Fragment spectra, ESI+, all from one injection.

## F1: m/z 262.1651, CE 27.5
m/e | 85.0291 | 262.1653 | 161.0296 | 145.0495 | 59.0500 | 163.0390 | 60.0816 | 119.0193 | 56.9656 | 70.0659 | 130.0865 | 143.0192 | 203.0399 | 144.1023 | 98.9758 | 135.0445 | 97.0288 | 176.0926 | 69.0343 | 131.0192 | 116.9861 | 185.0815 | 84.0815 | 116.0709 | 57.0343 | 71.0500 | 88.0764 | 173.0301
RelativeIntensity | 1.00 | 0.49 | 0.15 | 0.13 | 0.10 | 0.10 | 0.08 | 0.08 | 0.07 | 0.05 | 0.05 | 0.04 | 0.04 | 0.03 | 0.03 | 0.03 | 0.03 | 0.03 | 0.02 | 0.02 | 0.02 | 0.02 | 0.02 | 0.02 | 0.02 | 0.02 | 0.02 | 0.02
ion | C4H5O2+ | C12H24NO5+ precursor | - | C6H9O4+ | C3H7O+ | - | C3H10N+ | - | - | C4H8N+ | C6H12NO2+ | - | - | - | - | - | - | - | - | - | - | - | - | - | - | - | - | -
Interpretation: CAR 5:0;O, C12H23NO5, [M+H]+; acylcarnitine by its class-specific fragments.

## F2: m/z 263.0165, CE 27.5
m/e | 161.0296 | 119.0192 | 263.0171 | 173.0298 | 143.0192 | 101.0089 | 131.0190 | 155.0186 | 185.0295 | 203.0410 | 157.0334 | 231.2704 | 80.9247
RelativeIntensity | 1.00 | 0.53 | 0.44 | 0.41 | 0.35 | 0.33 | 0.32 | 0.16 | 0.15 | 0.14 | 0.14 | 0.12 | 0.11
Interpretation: Not annotated.

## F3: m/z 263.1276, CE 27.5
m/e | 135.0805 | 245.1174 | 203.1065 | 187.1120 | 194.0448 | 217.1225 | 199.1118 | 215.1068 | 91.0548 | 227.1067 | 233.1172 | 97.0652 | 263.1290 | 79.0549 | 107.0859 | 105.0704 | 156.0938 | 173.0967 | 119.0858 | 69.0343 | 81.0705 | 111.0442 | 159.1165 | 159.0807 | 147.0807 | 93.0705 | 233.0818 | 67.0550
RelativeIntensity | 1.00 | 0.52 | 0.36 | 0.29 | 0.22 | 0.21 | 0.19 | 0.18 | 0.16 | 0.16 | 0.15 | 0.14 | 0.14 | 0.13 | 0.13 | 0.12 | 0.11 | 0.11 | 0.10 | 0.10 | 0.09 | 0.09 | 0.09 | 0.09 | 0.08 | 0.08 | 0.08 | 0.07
ion | C9H11O+ | C15H17O3+ (H2O lost) | C13H15O2+ (C2H4O2 lost) | C13H15O+ (C2H4O3 lost) | - | C14H17O2+ (CH2O2 lost) | C14H15O+ (CH2O2 + H2O lost) | C14H15O2+ (CH4O2 lost) | C7H7+ | C15H15O2+ (2 H2O lost) | C14H17O3+ (CH2O lost) | C6H9O+ | C15H19O4+ precursor | C6H7+ | C8H11+ | C8H9+ | C12H12+• | C12H13O+ (C3H6O3 lost) | C9H11+ | C4H5O+ | C6H9+ | C6H7O2+ | C12H15+ | C11H11O+ | C10H11O+ | C7H9+ | C13H13O4+ (C2H6 lost) | C5H7+
Interpretation: Composition C15H19O4+; not identified further. Estimated probability 1.00.

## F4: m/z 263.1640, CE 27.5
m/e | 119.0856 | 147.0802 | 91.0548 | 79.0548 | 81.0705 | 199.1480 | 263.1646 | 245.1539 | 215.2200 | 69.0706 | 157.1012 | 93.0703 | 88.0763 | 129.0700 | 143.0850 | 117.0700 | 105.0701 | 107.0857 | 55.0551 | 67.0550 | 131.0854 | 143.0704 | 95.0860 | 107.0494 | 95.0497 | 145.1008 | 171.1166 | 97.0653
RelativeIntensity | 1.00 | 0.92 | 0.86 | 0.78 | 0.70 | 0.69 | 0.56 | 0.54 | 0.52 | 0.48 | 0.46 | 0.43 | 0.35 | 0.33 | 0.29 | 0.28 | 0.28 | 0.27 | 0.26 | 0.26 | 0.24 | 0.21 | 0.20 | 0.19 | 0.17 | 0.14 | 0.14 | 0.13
ion | C9H11+ | C10H11O+ | C7H7+ | C6H7+ | C6H9+ | C15H19+ (CH2O2 + H2O lost) | C16H23O3+ precursor | C16H21O2+ (H2O lost) | - | C5H9+ | C12H13+ | C7H9+ | - | C10H9+ | C11H11+ | C9H9+ | C8H9+ | C8H11+ | C4H7+ | C5H7+ | C10H11+ | C7H11O3+ | C7H11+ | C7H7O+ | C6H7O+ | C11H13+ | C13H15+ (C3H8O3 lost) | C6H9O+
Interpretation: Composition C16H23O3+; not identified further. Estimated probability 1.00.

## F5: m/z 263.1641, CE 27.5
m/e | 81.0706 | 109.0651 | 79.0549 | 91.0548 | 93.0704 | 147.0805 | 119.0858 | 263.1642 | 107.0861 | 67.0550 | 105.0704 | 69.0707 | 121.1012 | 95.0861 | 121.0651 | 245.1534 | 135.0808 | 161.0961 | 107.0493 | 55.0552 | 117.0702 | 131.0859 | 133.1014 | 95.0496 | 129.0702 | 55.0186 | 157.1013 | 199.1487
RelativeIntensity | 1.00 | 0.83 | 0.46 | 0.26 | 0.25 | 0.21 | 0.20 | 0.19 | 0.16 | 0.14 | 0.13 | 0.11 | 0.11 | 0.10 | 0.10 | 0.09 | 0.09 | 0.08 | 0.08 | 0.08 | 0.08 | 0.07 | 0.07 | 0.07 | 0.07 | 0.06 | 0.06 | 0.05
ion | C6H9+ | C7H9O+ | C6H7+ | C7H7+ | C7H9+ | C10H11O+ | C9H11+ | C16H23O3+ precursor | C8H11+ | C5H7+ | C8H9+ | C5H9+ | C9H13+ | C7H11+ | C8H9O+ | C16H21O2+ (H2O lost) | C9H11O+ | C11H13O+ | C7H7O+ | C4H7+ | C9H9+ | C10H11+ | C10H13+ | C6H7O+ | C10H9+ | C3H3O+ | C12H13+ | C15H19+ (CH2O2 + H2O lost)
Interpretation: Composition C16H23O3+; not identified further. Estimated probability 1.00.

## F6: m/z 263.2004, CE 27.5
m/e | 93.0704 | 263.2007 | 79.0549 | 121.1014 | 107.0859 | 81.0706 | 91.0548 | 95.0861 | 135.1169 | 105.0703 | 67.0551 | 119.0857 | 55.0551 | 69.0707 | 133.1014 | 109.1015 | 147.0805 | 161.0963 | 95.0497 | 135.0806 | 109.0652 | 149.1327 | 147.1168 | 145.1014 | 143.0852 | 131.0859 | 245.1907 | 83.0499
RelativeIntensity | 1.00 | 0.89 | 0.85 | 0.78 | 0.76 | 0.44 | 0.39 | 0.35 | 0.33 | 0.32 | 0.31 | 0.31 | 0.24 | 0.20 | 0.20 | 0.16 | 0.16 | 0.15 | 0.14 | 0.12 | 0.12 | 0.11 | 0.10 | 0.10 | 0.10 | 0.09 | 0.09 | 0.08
ion | C7H9+ | C17H27O2+ precursor | C6H7+ | C9H13+ | C8H11+ | C6H9+ | C7H7+ | C7H11+ | C10H15+ | C8H9+ | C5H7+ | C9H11+ | C4H7+ | C5H9+ | C10H13+ | C8H13+ | C10H11O+ | C11H13O+ | C6H7O+ | C9H11O+ | C7H9O+ | C11H17+ | C11H15+ | C11H13+ | C11H11+ | C10H11+ | C17H25O+ (H2O lost) | C5H7O+
Interpretation: Composition C17H27O2+; not identified further. Estimated probability 1.00.

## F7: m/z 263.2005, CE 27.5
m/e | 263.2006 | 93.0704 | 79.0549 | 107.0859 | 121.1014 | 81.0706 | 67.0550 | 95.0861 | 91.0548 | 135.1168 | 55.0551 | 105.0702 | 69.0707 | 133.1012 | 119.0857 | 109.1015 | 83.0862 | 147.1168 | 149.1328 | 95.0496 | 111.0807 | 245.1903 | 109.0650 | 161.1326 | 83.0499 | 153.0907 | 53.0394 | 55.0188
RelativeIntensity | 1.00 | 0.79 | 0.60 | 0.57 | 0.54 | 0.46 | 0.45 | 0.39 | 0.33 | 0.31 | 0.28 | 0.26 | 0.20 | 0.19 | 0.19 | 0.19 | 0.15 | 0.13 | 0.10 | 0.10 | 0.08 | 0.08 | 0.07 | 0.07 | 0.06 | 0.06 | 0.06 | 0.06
ion | C17H27O2+ precursor | C7H9+ | C6H7+ | C8H11+ | C9H13+ | C6H9+ | C5H7+ | C7H11+ | C7H7+ | C10H15+ | C4H7+ | C8H9+ | C5H9+ | C10H13+ | C9H11+ | C8H13+ | C6H11+ | C11H15+ | C11H17+ | C6H7O+ | C7H11O+ | C17H25O+ (H2O lost) | C7H9O+ | C12H17+ | C5H7O+ | C9H13O2+ | C4H5+ | C3H3O+
Interpretation: Composition C17H27O2+; not identified further. Estimated probability 1.00.

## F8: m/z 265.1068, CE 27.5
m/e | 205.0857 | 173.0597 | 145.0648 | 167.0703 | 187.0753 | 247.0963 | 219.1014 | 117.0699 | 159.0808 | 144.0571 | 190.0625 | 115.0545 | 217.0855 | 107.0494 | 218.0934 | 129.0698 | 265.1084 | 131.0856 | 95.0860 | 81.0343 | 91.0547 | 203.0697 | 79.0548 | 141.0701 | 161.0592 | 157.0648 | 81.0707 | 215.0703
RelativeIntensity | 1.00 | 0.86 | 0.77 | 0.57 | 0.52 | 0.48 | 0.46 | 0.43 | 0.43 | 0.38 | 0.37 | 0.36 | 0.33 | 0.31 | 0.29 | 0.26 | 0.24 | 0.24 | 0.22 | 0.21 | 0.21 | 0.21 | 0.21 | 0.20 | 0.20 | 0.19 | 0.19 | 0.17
ion | C12H13O3+ (C2H4O2 lost) | C11H9O2+ (C3H8O3 lost) | C10H9O+ | C9H11O3+ (C5H6O2 lost) | C12H11O2+ (C2H6O3 lost) | C14H15O4+ (H2O lost) | C13H15O3+ (CH2O2 lost) | C9H9+ | C11H11O+ | C10H8O+• | C11H10O3+• | C9H7+ | C13H13O3+ (CH4O2 lost) | C7H7O+ | C13H14O3+• | C10H9+ | C14H17O5+ precursor | C10H11+ | C7H11+ | C5H5O+ | C7H7+ | C12H11O3+ (C2H6O2 lost) | C6H7+ | C11H9+ | C10H9O2+ | C11H9O+ | C6H9+ | C13H11O3+ (CH6O2 lost)
Interpretation: The ion is best explained as C14H17O5+.

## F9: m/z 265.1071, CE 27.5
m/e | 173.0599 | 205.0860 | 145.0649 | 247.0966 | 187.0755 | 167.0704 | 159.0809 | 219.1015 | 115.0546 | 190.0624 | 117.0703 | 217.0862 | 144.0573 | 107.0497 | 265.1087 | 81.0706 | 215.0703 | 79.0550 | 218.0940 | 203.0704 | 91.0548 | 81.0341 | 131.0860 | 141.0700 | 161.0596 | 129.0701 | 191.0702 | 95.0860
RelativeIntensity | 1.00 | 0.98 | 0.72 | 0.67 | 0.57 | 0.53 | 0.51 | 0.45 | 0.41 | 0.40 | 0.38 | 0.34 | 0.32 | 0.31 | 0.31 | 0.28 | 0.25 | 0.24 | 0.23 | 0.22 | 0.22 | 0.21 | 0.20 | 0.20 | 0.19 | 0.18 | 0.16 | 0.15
ion | C11H9O2+ (C3H8O3 lost) | C12H13O3+ (C2H4O2 lost) | C10H9O+ | C14H15O4+ (H2O lost) | C12H11O2+ (C2H6O3 lost) | C9H11O3+ (C5H6O2 lost) | C11H11O+ | C13H15O3+ (CH2O2 lost) | C9H7+ | C11H10O3+• | C9H9+ | C13H13O3+ (CH4O2 lost) | C10H8O+• | C7H7O+ | C14H17O5+ precursor | C6H9+ | C13H11O3+ (CH6O2 lost) | C6H7+ | C13H14O3+• | C12H11O3+ (C2H6O2 lost) | C7H7+ | C5H5O+ | C10H11+ | C11H9+ | C10H9O2+ | C10H9+ | C11H11O3+ (C3H6O2 lost) | C7H11+
Interpretation: Formula C14H16O5 ([M+H]+), rings plus double bonds: 7. No structure assigned.

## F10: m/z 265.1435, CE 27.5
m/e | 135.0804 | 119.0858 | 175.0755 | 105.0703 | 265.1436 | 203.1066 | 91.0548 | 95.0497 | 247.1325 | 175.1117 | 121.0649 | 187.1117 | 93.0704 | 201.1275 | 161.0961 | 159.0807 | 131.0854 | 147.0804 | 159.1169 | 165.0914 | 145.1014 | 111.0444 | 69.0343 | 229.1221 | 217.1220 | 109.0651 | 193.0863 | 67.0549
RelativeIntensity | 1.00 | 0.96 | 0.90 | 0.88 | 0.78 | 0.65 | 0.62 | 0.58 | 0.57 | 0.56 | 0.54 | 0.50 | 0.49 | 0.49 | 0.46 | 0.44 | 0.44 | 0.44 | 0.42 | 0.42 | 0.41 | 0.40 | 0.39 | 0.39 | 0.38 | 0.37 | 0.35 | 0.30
ion | C9H11O+ | C9H11+ | C11H11O2+ (C4H10O2 lost) | C8H9+ | C15H21O4+ precursor | C13H15O2+ (C2H6O2 lost) | C7H7+ | C6H7O+ | C15H19O3+ (H2O lost) | C12H15O+ (C3H6O3 lost) | C8H9O+ | C13H15O+ (C2H6O3 lost) | C7H9+ | C14H17O+ (CH2O2 + H2O lost) | C11H13O+ | C11H11O+ | C10H11+ | C10H11O+ | C12H15+ | C10H13O2+ | C11H13+ | C6H7O2+ | C4H5O+ | C15H17O2+ (2 H2O lost) | C14H17O2+ (CH4O2 lost) | C7H9O+ | C11H13O3+ (C4H8O lost) | C5H7+
Interpretation: Composition C15H21O4+; not identified further. Estimated probability 1.00.

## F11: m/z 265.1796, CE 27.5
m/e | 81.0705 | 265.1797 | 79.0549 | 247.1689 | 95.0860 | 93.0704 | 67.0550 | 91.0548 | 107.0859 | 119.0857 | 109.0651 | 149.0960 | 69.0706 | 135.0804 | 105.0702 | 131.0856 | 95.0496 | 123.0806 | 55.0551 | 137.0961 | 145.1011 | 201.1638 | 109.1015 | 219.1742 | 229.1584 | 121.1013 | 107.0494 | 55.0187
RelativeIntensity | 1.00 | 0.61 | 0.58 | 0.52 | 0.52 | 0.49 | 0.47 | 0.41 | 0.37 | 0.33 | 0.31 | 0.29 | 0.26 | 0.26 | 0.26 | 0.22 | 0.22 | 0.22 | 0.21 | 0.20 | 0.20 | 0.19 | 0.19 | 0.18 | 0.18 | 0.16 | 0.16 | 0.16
ion | C6H9+ | C16H25O3+ precursor | C6H7+ | C16H23O2+ (H2O lost) | C7H11+ | C7H9+ | C5H7+ | C7H7+ | C8H11+ | C9H11+ | C7H9O+ | C10H13O+ | C5H9+ | C9H11O+ | C8H9+ | C10H11+ | C6H7O+ | C8H11O+ | C4H7+ | C9H13O+ | C11H13+ | C15H21+ (CH2O2 + H2O lost) | C8H13+ | C15H23O+ (CH2O2 lost) | C16H21O+ (2 H2O lost) | C9H13+ | C7H7O+ | C3H3O+
Interpretation: Composition C16H25O3+; not identified further. Estimated probability 1.00.

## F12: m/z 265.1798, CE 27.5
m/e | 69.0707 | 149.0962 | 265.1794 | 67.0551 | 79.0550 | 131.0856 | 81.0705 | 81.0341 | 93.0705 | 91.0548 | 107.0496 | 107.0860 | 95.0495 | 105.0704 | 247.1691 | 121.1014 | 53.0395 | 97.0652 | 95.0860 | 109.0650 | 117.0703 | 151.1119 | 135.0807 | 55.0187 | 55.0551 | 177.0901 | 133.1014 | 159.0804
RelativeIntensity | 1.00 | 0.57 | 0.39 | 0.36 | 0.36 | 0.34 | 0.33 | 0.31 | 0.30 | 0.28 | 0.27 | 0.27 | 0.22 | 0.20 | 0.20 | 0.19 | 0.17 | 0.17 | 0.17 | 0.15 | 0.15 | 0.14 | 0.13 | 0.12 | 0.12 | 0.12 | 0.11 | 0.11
ion | C5H9+ | C10H13O+ | C16H25O3+ precursor | C5H7+ | C6H7+ | C10H11+ | C6H9+ | C5H5O+ | C7H9+ | C7H7+ | C7H7O+ | C8H11+ | C6H7O+ | C8H9+ | C16H23O2+ (H2O lost) | C9H13+ | C4H5+ | C6H9O+ | C7H11+ | C7H9O+ | C9H9+ | C10H15O+ | C9H11O+ | C3H3O+ | C4H7+ | - | C10H13+ | -
Interpretation: Composition C16H25O3+; not identified further. Estimated probability 0.99.

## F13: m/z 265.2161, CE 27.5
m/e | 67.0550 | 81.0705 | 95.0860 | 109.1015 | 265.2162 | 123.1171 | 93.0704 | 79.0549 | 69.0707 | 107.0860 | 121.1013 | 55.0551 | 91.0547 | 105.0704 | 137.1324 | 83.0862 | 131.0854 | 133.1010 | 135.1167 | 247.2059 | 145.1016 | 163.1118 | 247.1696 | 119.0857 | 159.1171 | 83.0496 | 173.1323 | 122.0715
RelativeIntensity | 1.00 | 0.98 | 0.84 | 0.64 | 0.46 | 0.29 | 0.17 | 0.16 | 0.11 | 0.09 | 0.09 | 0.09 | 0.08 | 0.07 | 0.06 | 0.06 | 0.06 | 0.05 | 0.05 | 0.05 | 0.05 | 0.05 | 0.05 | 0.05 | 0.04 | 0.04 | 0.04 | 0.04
ion | C5H7+ | C6H9+ | C7H11+ | C8H13+ | C17H29O2+ precursor | C9H15+ | C7H9+ | C6H7+ | C5H9+ | C8H11+ | C9H13+ | C4H7+ | C7H7+ | C8H9+ | C10H17+ | C6H11+ | C10H11+ | C10H13+ | C10H15+ | C17H27O+ (H2O lost) | C11H13+ | C11H15O+ | - | C9H11+ | - | - | - | -
Interpretation: Composition C17H29O2+; not identified further. Class: Fatty Acyls. Estimated probability 1.00.

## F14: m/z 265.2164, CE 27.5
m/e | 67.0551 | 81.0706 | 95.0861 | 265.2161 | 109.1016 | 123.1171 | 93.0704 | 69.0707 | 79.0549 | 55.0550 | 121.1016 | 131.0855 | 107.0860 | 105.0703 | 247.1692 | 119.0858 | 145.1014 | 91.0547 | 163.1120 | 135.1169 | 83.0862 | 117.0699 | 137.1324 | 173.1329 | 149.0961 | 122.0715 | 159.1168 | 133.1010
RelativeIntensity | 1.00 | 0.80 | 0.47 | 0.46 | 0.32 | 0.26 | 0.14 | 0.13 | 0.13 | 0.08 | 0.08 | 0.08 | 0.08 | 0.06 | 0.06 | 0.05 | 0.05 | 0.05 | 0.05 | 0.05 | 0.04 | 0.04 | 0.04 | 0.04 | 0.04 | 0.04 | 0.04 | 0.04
ion | C5H7+ | C6H9+ | C7H11+ | C17H29O2+ precursor | C8H13+ | C9H15+ | C7H9+ | C5H9+ | C6H7+ | C4H7+ | C9H13+ | C10H11+ | C8H11+ | C8H9+ | - | C9H11+ | C11H13+ | C7H7+ | C11H15O+ | C10H15+ | C6H11+ | C9H9+ | C10H17+ | - | - | - | - | -
Interpretation: Composition C17H29O2+; not identified further. Class: Fatty Acyls. Estimated probability 1.00.

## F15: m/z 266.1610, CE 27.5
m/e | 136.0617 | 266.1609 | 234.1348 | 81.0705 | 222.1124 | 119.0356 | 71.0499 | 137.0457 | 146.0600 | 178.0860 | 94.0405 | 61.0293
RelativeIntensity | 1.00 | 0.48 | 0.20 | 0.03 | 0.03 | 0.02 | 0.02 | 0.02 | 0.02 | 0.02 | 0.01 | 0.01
ion | C5H6N5+ | C12H20N5O2+ precursor | C11H16N5O+ (CH4O lost) | - | - | - | - | - | - | - | - | -
Interpretation: Likely formula C12H19N5O2 ([M+H]+, ion C12H20N5O2+). Class: Imidazopyrimidines. Estimated probability 0.99.

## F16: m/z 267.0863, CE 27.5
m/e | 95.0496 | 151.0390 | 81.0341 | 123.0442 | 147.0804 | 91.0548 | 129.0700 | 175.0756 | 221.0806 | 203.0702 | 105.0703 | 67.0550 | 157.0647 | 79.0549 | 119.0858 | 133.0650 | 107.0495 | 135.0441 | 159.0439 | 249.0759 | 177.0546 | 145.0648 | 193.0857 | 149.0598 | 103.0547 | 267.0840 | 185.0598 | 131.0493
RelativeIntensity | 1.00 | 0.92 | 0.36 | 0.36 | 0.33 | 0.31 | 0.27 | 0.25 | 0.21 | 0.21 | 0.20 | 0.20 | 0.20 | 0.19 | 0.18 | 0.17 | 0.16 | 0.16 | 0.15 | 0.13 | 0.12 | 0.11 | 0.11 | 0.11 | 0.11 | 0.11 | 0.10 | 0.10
ion | C6H7O+ | C8H7O3+ | C5H5O+ | C7H7O2+ | C10H11O+ | C7H7+ | C10H9+ | C11H11O2+ (C2H4O4 lost) | C12H13O4+ (CH2O2 lost) | C12H11O3+ (CH2O2 + H2O lost) | C8H9+ | C5H7+ | C11H9O+ | C6H7+ | C9H11+ | C9H9O+ | C7H7O+ | C8H7O2+ | C10H7O2+ | C13H13O5+ (H2O lost) | C10H9O3+ (C3H6O3 lost) | C10H9O+ | C11H13O3+ (C2H2O3 lost) | C9H9O2+ | C8H7+ | C13H15O6+ precursor | C12H9O2+ (CH6O4 lost) | C9H7O+
Interpretation: Composition C13H15O6+; not identified further. Estimated probability 1.00.

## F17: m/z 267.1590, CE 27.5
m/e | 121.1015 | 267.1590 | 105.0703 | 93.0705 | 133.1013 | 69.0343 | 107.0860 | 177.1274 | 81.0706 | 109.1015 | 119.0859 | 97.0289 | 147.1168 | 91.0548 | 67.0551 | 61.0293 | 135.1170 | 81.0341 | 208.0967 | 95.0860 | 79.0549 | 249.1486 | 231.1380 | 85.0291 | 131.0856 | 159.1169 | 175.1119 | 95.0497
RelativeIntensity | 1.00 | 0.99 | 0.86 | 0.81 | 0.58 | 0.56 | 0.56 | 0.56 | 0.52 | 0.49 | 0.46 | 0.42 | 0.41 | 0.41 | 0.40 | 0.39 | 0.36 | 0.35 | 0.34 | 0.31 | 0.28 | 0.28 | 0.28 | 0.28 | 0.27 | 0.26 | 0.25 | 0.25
ion | C9H13+ | C15H23O4+ precursor | C8H9+ | C7H9+ | C10H13+ | C4H5O+ | C8H11+ | C12H17O+ (C3H6O3 lost) | C6H9+ | C8H13+ | C9H11+ | C5H5O2+ | C11H15+ | C7H7+ | C5H7+ | C2H5O2+ | C10H15+ | C5H5O+ | - | C7H11+ | C6H7+ | C15H21O3+ (H2O lost) | C15H19O2+ (2 H2O lost) | C4H5O2+ | C10H11+ | C12H15+ | C12H15O+ (C3H8O3 lost) | C6H7O+
Interpretation: Composition C15H23O4+; not identified further. Estimated probability 1.00.

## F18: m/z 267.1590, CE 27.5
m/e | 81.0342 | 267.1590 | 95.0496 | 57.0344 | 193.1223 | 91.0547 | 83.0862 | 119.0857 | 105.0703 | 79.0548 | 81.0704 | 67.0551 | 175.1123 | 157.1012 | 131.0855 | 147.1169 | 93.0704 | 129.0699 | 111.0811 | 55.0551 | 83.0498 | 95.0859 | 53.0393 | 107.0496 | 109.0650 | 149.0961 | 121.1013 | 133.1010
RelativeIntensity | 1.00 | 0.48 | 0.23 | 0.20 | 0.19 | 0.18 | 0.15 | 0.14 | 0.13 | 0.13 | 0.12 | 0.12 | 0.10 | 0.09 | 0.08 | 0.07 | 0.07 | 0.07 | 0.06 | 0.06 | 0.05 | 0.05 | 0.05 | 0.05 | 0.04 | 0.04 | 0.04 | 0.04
ion | C5H5O+ | C15H23O4+ precursor | C6H7O+ | C3H5O+ | C12H17O2+ (C3H6O2 lost) | C7H7+ | C6H11+ | C9H11+ | C8H9+ | C6H7+ | C6H9+ | C5H7+ | C12H15O+ (C3H8O3 lost) | C12H13+ | C10H11+ | C11H15+ | C7H9+ | C10H9+ | C7H11O+ | C4H7+ | C5H7O+ | C7H11+ | C4H5+ | C7H7O+ | C7H9O+ | C10H13O+ | - | -
Interpretation: Composition C15H23O4+; not identified further. Estimated probability 0.99.

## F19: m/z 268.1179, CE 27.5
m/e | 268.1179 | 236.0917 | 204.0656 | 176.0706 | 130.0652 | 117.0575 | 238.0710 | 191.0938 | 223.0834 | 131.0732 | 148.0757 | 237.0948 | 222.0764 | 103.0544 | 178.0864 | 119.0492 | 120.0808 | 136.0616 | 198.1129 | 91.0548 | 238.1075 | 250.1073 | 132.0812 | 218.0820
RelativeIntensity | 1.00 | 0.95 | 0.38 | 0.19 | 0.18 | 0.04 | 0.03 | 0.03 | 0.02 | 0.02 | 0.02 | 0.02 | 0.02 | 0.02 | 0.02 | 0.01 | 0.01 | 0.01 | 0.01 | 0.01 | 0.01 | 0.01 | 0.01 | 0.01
ion | C13H18NO5+ precursor | C12H14NO4+ (CH4O lost) | C11H10NO3+ (C2H8O2 lost) | C10H10NO2+ (C3H8O3 lost) | C9H8N+ | - | - | - | - | - | - | - | - | - | - | - | - | - | - | - | - | - | - | -
Interpretation: Likely formula C13H17NO5 ([M+H]+, ion C13H18NO5+). Class: Pyridines and derivatives. Estimated probability 0.95.

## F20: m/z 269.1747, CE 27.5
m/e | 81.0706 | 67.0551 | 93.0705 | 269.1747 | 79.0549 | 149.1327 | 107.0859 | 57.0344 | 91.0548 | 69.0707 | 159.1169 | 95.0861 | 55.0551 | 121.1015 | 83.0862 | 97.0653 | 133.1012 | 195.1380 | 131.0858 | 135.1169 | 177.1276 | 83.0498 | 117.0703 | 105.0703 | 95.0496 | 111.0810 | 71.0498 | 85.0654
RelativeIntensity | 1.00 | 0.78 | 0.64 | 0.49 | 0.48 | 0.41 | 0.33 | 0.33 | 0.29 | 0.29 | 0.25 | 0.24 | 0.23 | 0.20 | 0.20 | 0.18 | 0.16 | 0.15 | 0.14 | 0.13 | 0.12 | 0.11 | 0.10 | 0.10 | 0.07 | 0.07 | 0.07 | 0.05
ion | C6H9+ | C5H7+ | C7H9+ | C15H25O4+ precursor | C6H7+ | C11H17+ | C8H11+ | C3H5O+ | C7H7+ | C5H9+ | C12H15+ | C7H11+ | C4H7+ | C9H13+ | C6H11+ | C6H9O+ | C10H13+ | C12H19O2+ (C3H6O2 lost) | C10H11+ | C10H15+ | C12H17O+ (C3H8O3 lost) | C5H7O+ | C9H9+ | C8H9+ | C6H7O+ | C7H11O+ | C4H7O+ | C5H9O+
Interpretation: Composition C15H25O4+; not identified further. Estimated probability 1.00.

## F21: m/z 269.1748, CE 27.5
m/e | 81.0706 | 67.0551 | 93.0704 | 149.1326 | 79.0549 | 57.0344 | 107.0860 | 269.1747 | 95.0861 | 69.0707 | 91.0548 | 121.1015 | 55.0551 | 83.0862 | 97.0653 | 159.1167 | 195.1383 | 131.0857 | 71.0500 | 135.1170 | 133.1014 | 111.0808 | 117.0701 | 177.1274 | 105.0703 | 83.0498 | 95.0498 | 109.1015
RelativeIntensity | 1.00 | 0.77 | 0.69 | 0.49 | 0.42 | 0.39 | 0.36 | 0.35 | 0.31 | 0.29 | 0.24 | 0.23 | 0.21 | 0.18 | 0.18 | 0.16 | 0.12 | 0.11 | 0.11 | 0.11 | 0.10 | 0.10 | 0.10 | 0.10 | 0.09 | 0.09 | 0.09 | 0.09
ion | C6H9+ | C5H7+ | C7H9+ | C11H17+ | C6H7+ | C3H5O+ | C8H11+ | C15H25O4+ precursor | C7H11+ | C5H9+ | C7H7+ | C9H13+ | C4H7+ | C6H11+ | C6H9O+ | C12H15+ | C12H19O2+ (C3H6O2 lost) | C10H11+ | C4H7O+ | C10H15+ | C10H13+ | C7H11O+ | C9H9+ | C12H17O+ (C3H8O3 lost) | C8H9+ | C5H7O+ | C6H7O+ | C8H13+
Interpretation: Composition C15H25O4+; not identified further. Estimated probability 1.00.

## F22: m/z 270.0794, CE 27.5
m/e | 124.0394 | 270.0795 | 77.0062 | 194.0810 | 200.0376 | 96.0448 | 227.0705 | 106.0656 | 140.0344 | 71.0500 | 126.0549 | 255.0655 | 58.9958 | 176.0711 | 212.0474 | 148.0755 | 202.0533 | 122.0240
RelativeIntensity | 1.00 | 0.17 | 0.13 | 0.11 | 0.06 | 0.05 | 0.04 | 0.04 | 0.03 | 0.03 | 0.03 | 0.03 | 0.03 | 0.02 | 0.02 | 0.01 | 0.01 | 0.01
ion | C6H6NO2+ | C12H16NO4S+ precursor | C2H5OS+ | C10H12NO3+ (C2H4OS lost) | C8H10NO3S+ (C4H6O lost) | C5H6NO+ | - | - | - | - | - | - | - | - | - | - | - | -
Interpretation: Composition C12H16NO4S+; not identified further. Estimated probability 0.94.

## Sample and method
Species named by the depositors: Lonicera japonica
Acquired on: Q Exactive
Dataset: Reference metabolome of Lonicera japonica, several tissues, redundant spectra removed
